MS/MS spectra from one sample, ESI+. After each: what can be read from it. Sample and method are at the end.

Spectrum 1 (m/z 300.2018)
87.0442 / 4 "C4H7O2+" | 89.0599 / 100 "C4H9O2+" | 117.0547 / 5 "C5H9O3+" | 133.0861 / 66 "C6H13O3+" | 177.0913 / 4 | 177.1123 / 20 | 191.1066 / 4 | 194.0811 / 5 | 195.1230 / 4 "C8H19O5+" | 201.0912 / 4 | 208.0966 / 5 | 219.1021 / 6 | 222.0764 / 4 | 222.1117 / 3 | 236.0916 / 7 | 237.1117 / 4 | 239.1492 / 4 | 240.0865 / 4 | 247.0969 / 7 | 254.1013 / 5 | 264.0877 / 5 | 264.1241 / 4 | 265.1078 / 13 | 265.1435 / 3 | 282.0979 / 15 | 282.1342 / 8 | 283.1197 / 14 | 283.1758 / 54 "C12H27O7+"
Annotation: Composition C12H30NO7+; not identified further. This ion alone may not settle the call. RT = 3.1 min

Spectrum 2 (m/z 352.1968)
83.0493 / 11 "C5H7O+" | 85.0286 / 37 "C4H5O2+" | 88.0758 / 8 "C4H10NO+" | 95.0604 / 4 | 96.0445 / 5 "C5H6NO+" | 97.0649 / 28 "C6H9O+" | 98.0600 / 6 "C5H8NO+" | 101.0598 / 5 "C5H9O2+" | 111.0441 / 10 "C6H7O2+" | 112.0758 / 10 "C6H10NO+" | 113.0597 / 9 "C6H9O2+" | 113.0710 / 7 | 125.0598 / 11 "C7H9O2+" | 125.0709 / 7 | 127.0755 / 5 "C7H11O2+" | 137.0710 / 4 | 138.0552 / 5 "C7H8NO2+" | 143.0704 / 29 "C7H11O3+" | 155.0817 / 8 | 160.0970 / 5 "C7H14NO3+" | 173.0813 / 8 "C8H13O4+" | 174.1127 / 100 "C8H16NO3+" | 192.1230 / 10 "C8H18NO4+" | 196.1087 / 5 | 197.0927 / 5 | 334.1352 / 15 | 334.1851 / 13 | 335.1219 / 14
Annotation: Ion formula probably C15H30NO8+. RT = 2.4 min

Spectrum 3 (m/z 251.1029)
88.0394 / 23 "C3H6NO2+" | 146.0601 / 100 "C9H8NO+" | 215.0822 / 4 | 233.0949 / 2 | 233.1301 / 4 | 251.1029 / 11 "precursor"
Annotation: Ion C12H15N2O4+, likely [M+H]+ of C12H14N2O4; structure open. RT = 2.4 min.
Candidates for C12H14N2O4 [M+H]+, with the chance of each: COC(=O)C(N)CC1(O)C(=O)Nc2ccccc21 (in silico), p=0.10 | not listed, p=0.90

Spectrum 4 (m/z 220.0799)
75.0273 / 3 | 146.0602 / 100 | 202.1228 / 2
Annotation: Unassigned. RT = 2.4 min

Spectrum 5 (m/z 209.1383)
87.0442 / 5 "C4H7O2+" | 89.0598 / 100 "C4H9O2+" | 93.0700 / 2 | 103.0754 / 36 "C5H11O2+" | 107.0704 / 4 | 107.0856 / 2 | 121.0649 / 2 | 133.0860 / 40 "C6H13O3+" | 135.0808 / 3 | 147.1020 / 2 | 149.0606 / 3 | 149.0965 / 3 | 151.0969 / 2 | 163.0753 / 4 | 163.1123 / 2 | 164.1075 / 2 | 191.0836 / 2 | 191.1171 / 2 | 192.1010 / 2
Annotation: Ion C9H21O5+, likely [M+H]+ of C9H20O5; structure open. Likely class: Organooxygen compounds. RT = 2.6 min

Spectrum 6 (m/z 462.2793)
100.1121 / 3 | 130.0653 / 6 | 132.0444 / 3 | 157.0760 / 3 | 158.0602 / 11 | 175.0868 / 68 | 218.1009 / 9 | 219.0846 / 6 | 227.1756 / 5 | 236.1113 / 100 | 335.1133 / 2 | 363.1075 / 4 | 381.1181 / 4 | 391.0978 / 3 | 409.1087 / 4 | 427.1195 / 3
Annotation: No annotation. RT = 2.9 min

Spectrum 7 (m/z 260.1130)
95.0491 / 7 "C6H7O+" | 98.0601 / 7 "C5H8NO+" | 109.0649 / 7 "C7H9O+" | 110.0603 / 10 "C6H8NO+" | 114.0550 / 7 "C5H8NO2+" | 122.0601 / 19 "C7H8NO+" | 124.0394 / 11 "C6H6NO2+" | 124.0760 / 8 "C7H10NO+" | 126.0550 / 76 "C6H8NO2+" | 127.0756 / 13 "C7H11O2+" | 129.0547 / 13 "C6H9O3+" | 138.0550 / 36 "C7H8NO2+" | 140.0706 / 10 "C7H10NO2+" | 154.0863 / 7 "C8H12NO2+" | 168.0656 / 100 "C8H10NO3+" | 172.0972 / 12 "C8H14NO3+" | 180.0656 / 13 "C9H10NO3+" | 184.0607 / 7 "C8H10NO4+" | 186.0763 / 20 "C8H12NO4+" | 192.0654 / 12 "C10H10NO3+" | 197.0808 / 7 "C10H13O4+" | 200.0917 / 19 "C9H14NO4+" | 207.1015 / 7 | 210.0763 / 9 "C10H12NO4+" | 218.1024 / 82 "C9H16NO5+" | 225.0759 / 11 "C11H13O5+" | 225.1119 / 9 | 243.0867 / 15 "C11H15O6+"
Annotation: Composition C11H18NO6+; not identified further. RT = 2.3 min

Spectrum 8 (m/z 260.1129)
82.0654 / 4 "C5H8N+" | 83.0493 / 4 "C5H7O+" | 95.0492 / 5 "C6H7O+" | 97.0649 / 7 "C6H9O+" | 98.0601 / 4 "C5H8NO+" | 113.0599 / 5 "C6H9O2+" | 114.0550 / 3 | 114.0915 / 5 "C6H12NO+" | 122.0602 / 6 "C7H8NO+" | 124.0395 / 10 "C6H6NO2+" | 125.0599 / 5 "C7H9O2+" | 126.0551 / 17 "C6H8NO2+" | 127.0754 / 15 "C7H11O2+" | 129.0547 / 20 "C6H9O3+" | 140.0704 / 4 | 154.0863 / 5 "C8H12NO2+" | 168.0654 / 7 "C8H10NO3+" | 179.0706 / 4 "C10H11O3+" | 184.0606 / 8 "C8H10NO4+" | 186.0765 / 3 | 197.0810 / 4 "C10H13O4+" | 200.0918 / 19 "C9H14NO4+" | 207.1017 / 5 | 218.1026 / 100 "C9H16NO5+" | 225.0763 / 7 "C11H13O5+" | 225.1120 / 7 | 243.0870 / 8 "C11H15O6+" | 243.1233 / 3
Annotation: Composition C11H18NO6+; not identified further. RT = 2.6 min

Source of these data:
Source given for the study: environmental samples
MS platform: Q Exactive
Study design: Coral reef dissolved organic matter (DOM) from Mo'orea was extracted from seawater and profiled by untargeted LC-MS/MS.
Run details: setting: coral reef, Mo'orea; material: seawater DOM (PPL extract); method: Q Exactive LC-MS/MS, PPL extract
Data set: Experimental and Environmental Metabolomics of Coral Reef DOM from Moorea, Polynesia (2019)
